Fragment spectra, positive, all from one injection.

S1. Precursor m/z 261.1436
- [84.045,100] [C4H6NO+ (loss of C7H15NO4)]
- [85.046,6]
- [86.097,76] [C5H12N+ (loss of C6H9NO5)]
- [95.062,4]
- [102.054,19] [C4H8NO2+ (loss of C7H13NO3)]
- [107.085,3]
- [114.057,4] [C5H8NO2+ (loss of C6H13NO3)]
- [121.102,5] [C9H13+ (loss of C2H8N2O5)]
- [123.080,5] [C8H11O+ (loss of C3H10N2O4)]
- [129.066,28] [C5H9N2O2+ (loss of C6H12O3)]
- [130.066,5] [C9H8N+ (loss of C2H13NO5)]
- [132.102,21] [C6H14NO2+ (loss of C5H7NO3)]
- [133.104,4]
- [145.022,3]
- [169.132,3]
- [175.026,3]
- [192.060,3]
- [197.129,40] [C10H17N2O2+ (loss of CH2O2 + H2O)]
- [198.129,4]
- [259.121,3]
Assignment: Ion C11H21N2O5+, likely [M+H]+ of C11H20N2O5; structure open. Likely class: Carboxylic acids and derivatives. Elutes at 0.6 min.
Structure candidates for C11H20N2O5 [M+H]+, most likely first: Glu-Leu, CC(C)CC(NC(=O)C(N)CCC(=O)O)C(=O)O (0.50); glutamylisoleucine, CCC(C)C(NC(=O)C(N)CCC(=O)O)C(=O)O (0.04); something else (0.46)

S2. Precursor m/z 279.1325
- [84.081,4]
- [91.055,19] [C7H7+ (loss of C7H12N2O4)]
- [97.067,4]
- [114.053,3]
- [116.072,27] [C5H10NO2+ (loss of C9H9NO2)]
- [118.063,7]
- [119.048,28] [C8H7O+ (loss of C6H12N2O3)]
- [120.051,4]
- [122.068,3]
- [123.079,5]
- [133.098,3]
- [136.076,100] [C8H10NO+ (loss of C6H9NO3)]
- [137.078,16]
- [147.043,4]
- [147.116,3]
- [149.019,3]
- [159.115,4]
- [167.021,4]
- [181.082,4]
- [187.033,4]
- [221.115,11]
- [259.118,5]
Assignment: Tentative: tyrosyl-proline (C14H18N2O4, [M+H]+), NC(Cc1ccc(O)cc1)C(=O)N1CCCC1C(=O)O, or a close isomer. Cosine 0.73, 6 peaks. Elutes at 0.7 min.

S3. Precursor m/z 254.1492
- [98.060,9] [C5H8NO+ (loss of C7H12N2O2)]
- [109.103,4] [C8H13+ (loss of C4H7N3O3)]
- [122.098,4] [C8H12N+ (loss of C4H8N2O3)]
- [123.081,3]
- [125.071,23] [C6H9N2O+ (loss of C6H11NO2)]
- [139.074,3]
- [167.118,32] [C9H15N2O+ (loss of C3H5NO2)]
- [195.112,100] [C10H15N2O2+ (loss of C2H5NO)]
- [196.117,12]
Assignment: Ion C12H20N3O3+, likely [M+H]+ of C12H19N3O3; structure open. Elutes at 0.8 min.
Structure candidates for C12H19N3O3 [M+H]+, most likely first: CC(=O)NCCCC1NC(=O)C2CCCN2C1=O (in silico) (0.22); something else (0.78)

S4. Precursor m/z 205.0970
- [91.055,5] [C7H7+ (loss of C4H6N2O2)]
- [115.055,19] [C9H7+ (loss of C2H6N2O2)]
- [117.059,13]
- [118.065,100] [C8H8N+ (loss of C3H5NO2)]
- [119.068,5]
- [130.065,18] [C9H8N+ indolylmethyl (quinolinium)]
- [132.080,25] [C9H10N+ (loss of C2H3NO2)]
- [142.066,23] [C10H8N+ (loss of CH5NO2)]
- [143.073,41]
- [144.080,32] [C10H10N+ (loss of CH3NO2)]
- [145.084,4]
- [146.060,79] [C9H8NO+ (loss of C2H5NO)]
- [147.063,6]
- [155.060,4]
- [159.092,12] [C10H11N2+ tryptophan immonium]
- [170.060,20] [C11H8NO+ (loss of H2O + NH3)]
- [188.071,10] [C11H10NO2+ (loss of NH3)]
Assignment: Level 2: Tryptophan | C11H12N2O2 | [M+H]+ | NC(Cc1c[nH]c2ccccc12)C(=O)O. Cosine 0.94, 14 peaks. Elutes at 0.9 min.

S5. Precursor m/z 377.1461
- [116.073,4] [C5H10NO2+]
- [120.081,7] [C8H10N+]
- [172.087,11] [C10H10N3+]
- [173.090,3]
- [190.095,6]
- [193.082,3]
- [198.066,9] [C11H8N3O+ (loss of C6H13NO5)]
- [200.084,6] [C11H10N3O+ (loss of C6H11NO5)]
- [216.075,5]
- [243.088,100]
- [244.089,11]
- [316.117,3]
- [377.146,34] [C17H21N4O6+ (precursor)]
Assignment: Best structure, with high confidence: Riboflavin, Cc1cc2nc3c(=O)[nH]c(=O)nc-3n(CC(O)C(O)C(O)CO)c2cc1C (C17H20N4O6, [M+H]+). Elutes at 3.3 min.
Structure candidates for C17H20N4O6 [M+H]+, most likely first: Riboflavin, Cc1cc2nc3c(=O)[nH]c(=O)nc-3n(CC(O)C(O)C(O)CO)c2cc1C (0.93); something else (0.07)

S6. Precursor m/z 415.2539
- [87.045,7] [C4H7O2+]
- [89.060,100] [C4H9O2+]
- [90.064,4]
- [123.118,4]
- [133.086,77] [C6H13O3+]
- [134.089,5]
- [145.051,8]
- [177.112,16] [C8H17O4+]
- [202.108,9]
- [216.125,3]
Assignment: Tentative: Nonaethylene glycol (C18H38O10, [M+H]+), OCCOCCOCCOCCOCCOCCOCCOCCOCCO, or a close isomer. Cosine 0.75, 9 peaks. Elutes at 3.5 min.

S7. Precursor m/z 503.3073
- [87.045,10] [C4H7O2+]
- [89.060,92] [C4H9O2+]
- [90.064,5]
- [131.071,7] [C6H11O3+]
- [133.086,100] [C6H13O3+]
- [134.090,8]
- [177.112,24] [C8H17O4+]
- [178.114,3]
- [180.066,4]
Assignment: C22H46O12, seen as [M+H]+. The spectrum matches undecaethylene glycol, OCCOCCOCCOCCOCCOCCOCCOCCOCCOCCOCCO (MSI level 2). Stereochemistry is not determined. Elutes at 3.7 min.

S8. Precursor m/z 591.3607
- [87.045,6] [C4H7O2+]
- [89.060,57] [C4H9O2+]
- [90.063,3]
- [131.072,4] [C6H11O3+]
- [133.087,100] [C6H13O3+]
- [134.090,6]
- [175.097,4] [C8H15O4+]
- [177.113,28] [C8H17O4+]
- [178.116,3]
- [221.139,4] [C10H21O5+]
Assignment: [M+H]+ of HO-PEG13-OH (C26H54O14); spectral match. OCCOCCOCCOCCOCCOCCOCCOCCOCCOCCOCCOCCOCCO. Elutes at 3.9 min.

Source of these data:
Sample origin: Homo sapiens
Mass spectrometer: maXis
Study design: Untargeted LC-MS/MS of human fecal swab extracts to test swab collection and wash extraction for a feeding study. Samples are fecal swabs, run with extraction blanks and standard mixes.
This injection: method: C18 RP-UHPLC, positive ESI, Bruker maXis Impact HD; extract: 90% ethanol, resuspended in 50% methanol; material: feces (swab extract)
Project: feeding study
Accession: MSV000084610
